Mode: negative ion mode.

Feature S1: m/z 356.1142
119.050	22	C8H7O-
133.053	30	C8H7NO-•
134.038	36	C8H6O2-•
134.061	99	C8H8NO-
135.046	26	C8H7O2-
136.017	26	C7H4O3-•
148.053	54	C9H8O2-•
149.061	18	C9H9O2-
151.040	42	C8H7O3-
161.048	19	C9H7NO2-•
163.040	16	C9H7O3- (loss of C10H11NO3)
175.040	19	C10H7O3- (loss of C9H11NO3)
176.071	28	C10H10NO2- (loss of C9H8O4)
177.056	44	C10H9O3- (loss of C9H9NO3)
178.051	40	C9H8NO3- (loss of C10H10O3)
190.051	36	C10H8NO3- (loss of C9H10O3)
204.067	17	C11H10NO3- (loss of C8H8O3)
206.046	24	C10H8NO4- (loss of C9H10O2)
297.102	21	C17H15NO4-•
312.125	100	C18H18NO4- (loss of CO2)
327.123	54
356.114	97	precursor
What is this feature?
Likely formula C19H19NO6 ([M-H]-, ion C19H18NO6-). Energy setting: 27.5.
Structure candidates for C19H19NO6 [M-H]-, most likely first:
- COc1cc(C=CC(=O)NC(Cc2ccc(O)cc2)C(=O)O)ccc1O 0.30
- O=C(O)COc1ccc(CCNC(=O)C=Cc2ccc(O)c(O)c2)cc1 0.23
- not listed 0.47

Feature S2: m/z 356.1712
59.014	9	C2H3O2-
61.988	100
77.026	5	C2H5O3-
120.846	5
121.029	9	C7H5O2-
135.045	22	C8H7O2-
151.040	6	C8H7O3-
219.999	8
286.768	5
What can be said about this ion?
Ion formula C17H26NO7-; adduct and structure open. Energy setting: 27.5.

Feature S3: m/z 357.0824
59.014	14	C2H3O2-
71.014	9	C3H3O2-
73.029	11	C3H5O2-
101.024	6	C4H5O3-
108.022	4
109.029	64	C6H5O2-
123.045	13	C7H7O2-
135.045	12	C8H7O2-
150.069	8
151.040	5	C8H7O3-
152.012	4
153.019	100	C7H5O4-
153.055	12	C8H9O3-
178.051	5
195.030	12	C9H7O5- (loss of C6H10O5)
195.067	7	C10H11O4- (loss of C5H6O6)
357.084	20	precursor
Annotation?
Likely formula C15H18O10 ([M-H]-, ion C15H17O10-). Energy setting: 27.5.

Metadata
Species named by the depositors: Adiantum capillus-veneris
Acquired on: Q Exactive
Dataset: Reference metabolome of Adiantum capillus-veneris, several tissues, redundant spectra removed
